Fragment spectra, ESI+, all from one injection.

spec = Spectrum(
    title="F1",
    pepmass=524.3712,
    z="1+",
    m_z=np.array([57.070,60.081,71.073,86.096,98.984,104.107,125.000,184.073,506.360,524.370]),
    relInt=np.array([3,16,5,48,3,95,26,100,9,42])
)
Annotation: [M+H]+ of LPC 18:0, C26H54NO7P (rule-based lipid annotation). Branching and the place of the chain on the backbone are not determined. Observed at 493 s.
Fragment ions: 524.370 = precursor; 506.360 = C26H53NO6P+ (H2O lost); 184.073 = C5H15NO4P+; 125.000 = C2H6O4P+; 104.107 = C5H14NO+; 86.096 = C5H12N+; 60.081 = C3H10N+

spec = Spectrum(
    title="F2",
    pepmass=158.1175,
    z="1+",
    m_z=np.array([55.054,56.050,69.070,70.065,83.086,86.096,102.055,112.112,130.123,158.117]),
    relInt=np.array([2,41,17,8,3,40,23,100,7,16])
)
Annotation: Ion C8H16NO2+, likely [M+H]+ of C8H15NO2; structure open. Observed at 494 s.
Fragment ions: 158.117 = precursor; 130.123 = C7H16NO+ (CO lost); 112.112 = C7H14N+ (CH2O2 lost); 102.055 = C4H8NO2+ (C4H8 lost); 86.096 = C5H12N+ (C3H4O2 lost); 70.065 = C4H8N+ (C4H8O2 lost); 69.070 = C5H9+ (C3H7NO2 lost); 56.050 = C3H6N+
Ranked candidates for C8H15NO2 [M+H]+: 2-(ethenylamino)-4-methylpentanoic acid, C=CNC(CC(C)C)C(=O)O (0.13); 2-methyl-4-(2-methylpropyl)-1,3-oxazolidin-5-one, CC(C)CC1NC(C)OC1=O (0.04); none of these (0.83)

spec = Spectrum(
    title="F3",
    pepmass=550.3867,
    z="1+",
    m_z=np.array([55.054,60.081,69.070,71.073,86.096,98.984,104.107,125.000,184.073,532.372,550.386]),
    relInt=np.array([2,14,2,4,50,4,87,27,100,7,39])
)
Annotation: Lipid: LPC 20:1 (C28H56NO7P, [M+H]+). Observed at 495 s.
Fragment ions: 550.386 = precursor; 184.073 = C5H15NO4P+; 125.000 = C2H6O4P+; 104.107 = C5H14NO+; 86.096 = C5H12N+; 60.081 = C3H10N+

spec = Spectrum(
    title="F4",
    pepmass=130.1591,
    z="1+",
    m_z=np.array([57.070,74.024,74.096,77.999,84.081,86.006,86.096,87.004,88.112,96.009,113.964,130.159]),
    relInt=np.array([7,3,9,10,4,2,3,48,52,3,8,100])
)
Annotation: Composition C8H20N+; not identified further. Observed at 496 s.
Fragment ions: 130.159 = precursor; 88.112 = C5H14N+ (C3H6 lost); 86.096 = C5H12N+ (C3H8 lost); 74.096 = C4H12N+ (C4H8 lost); 57.070 = C4H9+ (C4H11N lost)

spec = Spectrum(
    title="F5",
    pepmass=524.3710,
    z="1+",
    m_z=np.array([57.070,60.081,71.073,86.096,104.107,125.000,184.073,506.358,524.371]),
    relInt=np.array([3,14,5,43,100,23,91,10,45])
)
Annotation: LPC 18:0, C26H54NO7P, [M+H]+; lysophosphatidylcholine by its class-specific fragments. Observed at 496 s.
Fragment ions: 524.371 = precursor; 506.358 = C26H53NO6P+ (H2O lost); 184.073 = C5H15NO4P+; 125.000 = C2H6O4P+; 104.107 = C5H14NO+; 86.096 = C5H12N+; 60.081 = C3H10N+

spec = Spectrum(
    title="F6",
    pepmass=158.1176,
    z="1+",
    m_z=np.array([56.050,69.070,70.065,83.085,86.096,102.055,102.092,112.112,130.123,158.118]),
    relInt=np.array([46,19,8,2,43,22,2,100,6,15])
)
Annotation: Ion C8H16NO2+, likely [M+H]+ of C8H15NO2; structure open. Likely class: Carboxylic acids and derivatives. Observed at 497 s.
Fragment ions: 158.118 = precursor; 130.123 = C7H16NO+ (CO lost); 112.112 = C7H14N+ (CH2O2 lost); 102.055 = C4H8NO2+ (C4H8 lost); 86.096 = C5H12N+ (C3H4O2 lost); 70.065 = C4H8N+ (C4H8O2 lost); 69.070 = C5H9+ (C3H7NO2 lost); 56.050 = C3H6N+
Ranked candidates for C8H15NO2 [M+H]+: 2-(ethenylamino)-4-methylpentanoic acid, C=CNC(CC(C)C)C(=O)O (0.13); 2-methyl-4-(2-methylpropyl)-1,3-oxazolidin-5-one, CC(C)CC1NC(C)OC1=O (0.04); none of these (0.83)

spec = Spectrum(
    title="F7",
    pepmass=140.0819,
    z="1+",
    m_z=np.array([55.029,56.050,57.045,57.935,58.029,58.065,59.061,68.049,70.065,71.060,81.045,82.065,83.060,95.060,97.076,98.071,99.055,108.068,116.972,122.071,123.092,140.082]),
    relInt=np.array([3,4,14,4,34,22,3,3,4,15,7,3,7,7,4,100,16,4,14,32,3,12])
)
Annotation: Ion C6H10N3O+, likely [M+H]+ of C6H9N3O; structure open. Observed at 497 s.
Fragment ions: 140.082 = precursor; 122.071 = C6H8N3+ (H2O lost); 99.055 = C4H7N2O+ (C2H3N lost); 98.071 = C4H8N3+ (C2H2O lost); 95.060 = C5H7N2+ (CH3NO lost); 83.060 = C4H7N2+ (C2H3NO lost); 81.045 = C4H5N2+ (C2H5NO lost); 71.060 = C3H7N2+ (C3H3NO lost); 58.065 = C3H8N+ (C3H2N2O lost); 58.029 = C2H4NO+ (C4H6N2 lost); 57.045 = C2H5N2+ (C4H5NO lost); 56.050 = C3H6N+ (C3H4N2O lost)

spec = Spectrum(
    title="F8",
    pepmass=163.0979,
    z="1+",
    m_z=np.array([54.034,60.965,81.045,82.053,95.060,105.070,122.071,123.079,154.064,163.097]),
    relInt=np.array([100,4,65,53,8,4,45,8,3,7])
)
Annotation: Composition C8H11N4+; not identified further. Observed at 497 s.
Fragment ions: 163.097 = precursor; 122.071 = C6H8N3+ (C2H3N lost); 95.060 = C5H7N2+ (C3H4N2 lost); 81.045 = C4H5N2+ (C4H6N2 lost); 54.034 = C3H4N+

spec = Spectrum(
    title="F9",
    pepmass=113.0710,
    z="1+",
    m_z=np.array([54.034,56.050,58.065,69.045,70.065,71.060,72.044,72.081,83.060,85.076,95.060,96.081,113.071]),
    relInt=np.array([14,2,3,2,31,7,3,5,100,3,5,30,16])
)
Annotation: Ion C5H9N2O+, likely [M+H]+ of C5H8N2O; structure open. Observed at 498 s.
Fragment ions: 113.071 = precursor; 95.060 = C5H7N2+ (H2O lost); 83.060 = C4H7N2+ (CH2O lost); 71.060 = C3H7N2+ (C2H2O lost); 70.065 = C4H8N+ (HNCO lost); 54.034 = C3H4N+ (C2H5NO lost)

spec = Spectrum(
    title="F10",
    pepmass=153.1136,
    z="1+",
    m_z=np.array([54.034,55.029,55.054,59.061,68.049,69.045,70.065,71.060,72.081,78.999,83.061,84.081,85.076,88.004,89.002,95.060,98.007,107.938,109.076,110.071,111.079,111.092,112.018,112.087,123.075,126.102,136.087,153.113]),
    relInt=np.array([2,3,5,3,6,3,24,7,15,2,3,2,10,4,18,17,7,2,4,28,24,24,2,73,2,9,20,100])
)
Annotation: Composition C7H13N4+; not identified further. Observed at 498 s.
Fragment ions: 153.113 = precursor; 136.087 = C7H10N3+ (NH3 lost); 126.102 = C6H12N3+ (HCN lost); 112.087 = C5H10N3+ (C2H3N lost); 111.092 = C6H11N2+ (CH2N2 lost); 110.071 = C5H8N3+ (C2H5N lost); 109.076 = C6H9N2+ (CH4N2 lost); 95.060 = C5H7N2+ (C2H6N2 lost); 85.076 = C4H9N2+ (C3H4N2 lost); 83.061 = C4H7N2+ (C3H6N2 lost); 72.081 = C4H10N+ (C3H3N3 lost); 71.060 = C3H7N2+ (C4H6N2 lost); 70.065 = C4H8N+ (C3H5N3 lost); 69.045 = C3H5N2+ (C4H8N2 lost); 68.049 = C4H6N+ (C3H7N3 lost); 59.061 = C2H7N2+ (C5H6N2 lost); 55.054 = C4H7+ (C3H6N4 lost)

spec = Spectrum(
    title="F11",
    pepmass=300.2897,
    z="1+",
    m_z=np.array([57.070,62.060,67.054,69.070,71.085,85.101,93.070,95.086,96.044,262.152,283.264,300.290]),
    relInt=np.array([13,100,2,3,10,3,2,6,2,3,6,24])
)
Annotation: Neutral formula C18H37NO2 ([M+H]+); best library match Palmitoylethanolamide, SMILES C(C)CCCCCCCCCCCCCC(=O)NCCO. Chain isomers are possible. Observed at 499 s.
Fragment ions: 300.290 = precursor; 95.086 = C7H11+; 85.101 = C6H13+; 71.085 = C5H11+; 69.070 = C5H9+; 67.054 = C5H7+; 62.060 = C2H8NO+; 57.070 = C4H9+

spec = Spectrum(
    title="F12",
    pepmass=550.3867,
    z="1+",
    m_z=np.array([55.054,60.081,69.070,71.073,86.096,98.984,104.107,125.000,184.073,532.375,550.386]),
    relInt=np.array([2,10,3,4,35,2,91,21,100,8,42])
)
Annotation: lysophosphatidylcholine; LPC 20:1; C28H56NO7P; [M+H]+. Observed at 499 s.
Fragment ions: 550.386 = precursor; 532.375 = C28H55NO6P+ (H2O lost); 184.073 = C5H15NO4P+; 125.000 = C2H6O4P+; 104.107 = C5H14NO+; 86.096 = C5H12N+; 60.081 = C3H10N+

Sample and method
Organism: Mus musculus
Instrument: Q Exactive
Study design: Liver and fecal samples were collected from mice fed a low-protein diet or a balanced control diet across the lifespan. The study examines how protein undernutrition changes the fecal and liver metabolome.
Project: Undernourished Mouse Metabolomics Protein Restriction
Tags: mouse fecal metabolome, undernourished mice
